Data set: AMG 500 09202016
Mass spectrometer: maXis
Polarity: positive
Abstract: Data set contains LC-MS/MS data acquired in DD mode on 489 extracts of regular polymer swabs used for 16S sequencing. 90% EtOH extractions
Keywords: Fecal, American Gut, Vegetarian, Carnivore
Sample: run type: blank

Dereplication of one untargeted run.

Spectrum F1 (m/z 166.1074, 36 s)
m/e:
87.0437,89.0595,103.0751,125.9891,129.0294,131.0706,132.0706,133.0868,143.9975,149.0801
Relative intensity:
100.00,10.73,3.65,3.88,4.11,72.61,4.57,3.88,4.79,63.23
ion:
C4H7O2+ (C2H9NO2 lost),C4H9O2+ (C2H7NO2 lost),-,-,-,C6H11O3+ (H2O + NH3 lost),-,-,-,C6H13O4+ (NH3 lost)
Result: Ion formula C6H16NO4+; adduct and structure open. Confidence 1.00.

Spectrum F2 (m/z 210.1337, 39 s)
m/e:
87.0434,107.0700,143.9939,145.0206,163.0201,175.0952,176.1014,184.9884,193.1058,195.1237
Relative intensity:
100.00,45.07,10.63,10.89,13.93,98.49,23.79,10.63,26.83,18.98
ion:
C4H7O2+,C4H11O3+,-,-,-,C8H15O4+ (H2O + NH3 lost),-,-,C8H17O5+ (NH3 lost),-
Result: C8H20NO5+; most likely C8H16O5 as [M+NH4]+. No structure assigned. Confidence 0.94.
Candidates for C8H16O5 [M+NH4]+, with the chance of each: 2-[2-[2-(2-hydroxyethoxy)ethoxy]ethoxy]acetaldehyde, O=CCOCCOCCOCCO (0.08); 1,4,7,10-tetraoxacyclododecan-2-ol, OC1COCCOCCOCCO1 (0.06); 2-[2-(2-hydroxyethoxy)ethoxy]ethyl acetate, CC(=O)OCCOCCOCCO (0.05); other (0.81)

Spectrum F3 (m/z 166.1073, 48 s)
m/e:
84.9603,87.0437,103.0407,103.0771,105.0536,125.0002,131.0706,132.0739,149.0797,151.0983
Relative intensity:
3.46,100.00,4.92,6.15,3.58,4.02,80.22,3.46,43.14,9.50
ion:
-,C4H7O2+ (C2H9NO2 lost),-,-,-,-,C6H11O3+ (H2O + NH3 lost),-,C6H13O4+ (NH3 lost),-
Result: Ion formula C6H16NO4+; adduct and structure open. Confidence 1.00.

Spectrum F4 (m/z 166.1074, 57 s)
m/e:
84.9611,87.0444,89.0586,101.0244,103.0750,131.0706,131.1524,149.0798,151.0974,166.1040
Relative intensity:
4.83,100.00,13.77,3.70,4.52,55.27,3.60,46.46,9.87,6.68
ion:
-,C4H7O2+ (C2H9NO2 lost),C4H9O2+ (C2H7NO2 lost),-,C5H11O2+ (CH5NO2 lost),C6H11O3+ (H2O + NH3 lost),-,C6H13O4+ (NH3 lost),-,-
Result: Ion formula C6H16NO4+; adduct and structure open. Confidence 1.00.

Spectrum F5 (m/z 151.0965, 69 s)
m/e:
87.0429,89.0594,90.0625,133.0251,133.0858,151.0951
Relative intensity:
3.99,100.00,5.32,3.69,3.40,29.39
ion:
-,C4H9O2+ (C2H6O2 lost),-,-,-,C6H15O4+ precursor
Result: C6H15O4+; most likely C6H14O4 as [M+H]+. No structure assigned. Class: Organooxygen compounds. Confidence 0.99.
Candidates for C6H14O4 [M+H]+, with the chance of each: Triethylene glycol, OCCOCCOCCO (0.56); other (0.44)

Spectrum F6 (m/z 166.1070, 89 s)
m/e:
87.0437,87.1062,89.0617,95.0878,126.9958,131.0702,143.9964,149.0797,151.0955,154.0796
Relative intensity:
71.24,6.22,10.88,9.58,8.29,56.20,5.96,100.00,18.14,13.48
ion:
C4H7O2+ (C2H9NO2 lost),-,-,-,-,C6H11O3+ (H2O + NH3 lost),-,C6H13O4+ (NH3 lost),-,-
Result: C6H16NO4+; most likely C6H12O4 as [M+NH4]+. No structure assigned. Confidence 0.97.
Candidates for C6H12O4 [M+NH4]+, with the chance of each: 2-[2-(2-hydroxyethoxy)ethoxy]acetaldehyde, O=CCOCCOCCO (0.40); C=C(OCCO)OCCO (in silico) (0.05); 2-(2-hydroxyethoxy)ethyl acetate, CC(=O)OCCOCCO (0.03); other (0.52)

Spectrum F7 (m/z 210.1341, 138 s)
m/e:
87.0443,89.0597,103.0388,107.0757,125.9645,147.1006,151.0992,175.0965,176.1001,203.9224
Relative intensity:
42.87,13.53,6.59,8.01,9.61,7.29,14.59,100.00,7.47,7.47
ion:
C4H7O2+,C4H9O2+,C4H7O3+,-,-,C7H15O3+ (CH5NO2 lost),-,C8H15O4+ (H2O + NH3 lost),-,-
Result: C8H20NO5+; most likely C8H16O5 as [M+NH4]+. No structure assigned. Confidence 0.92.
Candidates for C8H16O5 [M+NH4]+, with the chance of each: 2-[2-[2-(2-hydroxyethoxy)ethoxy]ethoxy]acetaldehyde, O=CCOCCOCCOCCO (0.08); 1,4,7,10-tetraoxacyclododecan-2-ol, OC1COCCOCCOCCO1 (0.06); 2-[2-(2-hydroxyethoxy)ethoxy]ethyl acetate, CC(=O)OCCOCCOCCO (0.05); other (0.81)

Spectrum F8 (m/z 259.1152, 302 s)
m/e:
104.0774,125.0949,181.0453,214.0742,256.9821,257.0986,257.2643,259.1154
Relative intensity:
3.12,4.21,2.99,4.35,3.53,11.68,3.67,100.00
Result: Unassigned.

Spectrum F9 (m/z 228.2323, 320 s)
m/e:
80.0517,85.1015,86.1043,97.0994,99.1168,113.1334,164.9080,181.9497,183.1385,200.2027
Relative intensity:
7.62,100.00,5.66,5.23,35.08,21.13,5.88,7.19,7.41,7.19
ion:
-,C6H13+,-,-,C7H15+,C8H17+,-,-,-,-
Result: Ion formula C14H30NO+; adduct and structure open. Confidence 1.00.

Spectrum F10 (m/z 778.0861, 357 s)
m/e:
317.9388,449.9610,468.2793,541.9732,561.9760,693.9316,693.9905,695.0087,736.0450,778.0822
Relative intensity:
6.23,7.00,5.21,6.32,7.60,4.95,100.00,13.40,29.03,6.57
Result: Unknown.

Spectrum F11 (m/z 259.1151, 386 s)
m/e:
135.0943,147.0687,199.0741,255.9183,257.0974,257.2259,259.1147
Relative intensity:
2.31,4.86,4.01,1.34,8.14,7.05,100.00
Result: Not annotated.

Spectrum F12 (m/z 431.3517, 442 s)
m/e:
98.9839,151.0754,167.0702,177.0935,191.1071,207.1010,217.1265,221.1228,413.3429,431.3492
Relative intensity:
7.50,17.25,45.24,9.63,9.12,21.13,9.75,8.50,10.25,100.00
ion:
-,C9H11O2+,C9H11O3+,-,C12H15O2+,C12H15O3+,-,-,C28H45O2+ (H2O lost),C28H47O3+ precursor
Result: Ion formula C28H47O3+; adduct and structure open. Confidence 0.98.

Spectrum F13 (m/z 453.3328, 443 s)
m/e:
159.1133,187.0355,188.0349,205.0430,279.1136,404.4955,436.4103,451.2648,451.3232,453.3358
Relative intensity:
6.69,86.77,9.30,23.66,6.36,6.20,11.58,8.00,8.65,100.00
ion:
-,C9H8NaO3+,-,-,-,-,-,-,-,C28H46NaO3+ precursor
Result: Ion formula C28H46NaO3+; adduct and structure open. This ion alone may not settle the call. Confidence 0.96.

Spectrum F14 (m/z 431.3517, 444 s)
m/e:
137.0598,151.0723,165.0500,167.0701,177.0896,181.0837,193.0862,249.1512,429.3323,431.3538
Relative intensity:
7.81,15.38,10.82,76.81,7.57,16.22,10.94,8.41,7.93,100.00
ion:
C8H9O2+,-,-,C9H11O3+,C11H13O2+,-,C11H13O3+,-,-,C28H47O3+ precursor
Result: Ion formula C28H47O3+; adduct and structure open. Confidence 0.92.

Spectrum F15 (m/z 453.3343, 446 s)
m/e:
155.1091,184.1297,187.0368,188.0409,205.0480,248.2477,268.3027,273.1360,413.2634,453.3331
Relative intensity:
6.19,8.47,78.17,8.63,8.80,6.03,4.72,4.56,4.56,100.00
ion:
-,-,C9H8NaO3+,-,-,-,-,-,-,C28H46NaO3+ precursor
Result: Ion formula C28H46NaO3+; adduct and structure open. This ion alone may not settle the call. Confidence 0.92.

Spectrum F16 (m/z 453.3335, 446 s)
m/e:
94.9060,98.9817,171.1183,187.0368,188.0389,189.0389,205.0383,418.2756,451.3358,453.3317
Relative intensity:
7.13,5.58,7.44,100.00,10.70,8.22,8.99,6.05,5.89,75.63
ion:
-,-,-,C9H8NaO3+,-,-,-,-,-,C28H46NaO3+ precursor
Result: Ion formula C28H46NaO3+; adduct and structure open. This ion alone may not settle the call. Confidence 0.93.

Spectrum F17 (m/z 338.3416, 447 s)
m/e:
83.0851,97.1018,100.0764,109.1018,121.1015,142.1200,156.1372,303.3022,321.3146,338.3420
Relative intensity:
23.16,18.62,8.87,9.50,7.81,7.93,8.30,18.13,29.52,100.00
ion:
C6H11+,C7H13+,C5H10NO+,C8H13+,C9H13+,-,C9H18NO+,C22H39+ (H2O + NH3 lost),C22H41O+ (NH3 lost),C22H44NO+ precursor
Result: C22H44NO+; most likely C22H43NO as [M+H]+. No structure assigned. Class: Fatty Acyls. Confidence 0.97.

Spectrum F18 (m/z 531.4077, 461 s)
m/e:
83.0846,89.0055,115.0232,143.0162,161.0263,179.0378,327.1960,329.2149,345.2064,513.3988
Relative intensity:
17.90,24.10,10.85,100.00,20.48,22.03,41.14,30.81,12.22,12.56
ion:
C6H11+,C3H5OS+,-,C6H7O2S+,C6H9O3S+,C6H11O4S+,-,C18H33O3S+,-,C30H57O4S+ (H2O lost)
Result: Ion formula C30H59O5S+; adduct and structure open. Confidence 0.90.
Candidates for C30H58O5S [M+H]+, with the chance of each: CCCCCCCCCCCCOC(=O)CCSCCC(=O)OCCCCCCC(O)CCCCC (0.21); other (0.79)

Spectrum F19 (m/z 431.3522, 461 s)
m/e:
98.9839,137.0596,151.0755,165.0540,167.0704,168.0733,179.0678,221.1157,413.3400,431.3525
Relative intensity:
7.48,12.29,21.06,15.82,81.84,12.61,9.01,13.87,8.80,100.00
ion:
-,C8H9O2+,C9H11O2+,C9H9O3+,C9H11O3+,-,-,C13H17O3+,C28H45O2+ (H2O lost),C28H47O3+ precursor
Result: Tentative composition C28H47O3+. Confidence 0.72.

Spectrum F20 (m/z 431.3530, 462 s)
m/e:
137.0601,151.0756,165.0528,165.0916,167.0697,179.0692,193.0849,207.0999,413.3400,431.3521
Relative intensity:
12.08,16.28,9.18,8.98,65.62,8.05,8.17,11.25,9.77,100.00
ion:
C8H9O2+,C9H11O2+,-,C10H13O2+,C9H11O3+,C10H11O3+,C11H13O3+,C12H15O3+,C28H45O2+ (H2O lost),C28H47O3+ precursor
Result: Tentative composition C28H47O3+. Confidence 0.72.
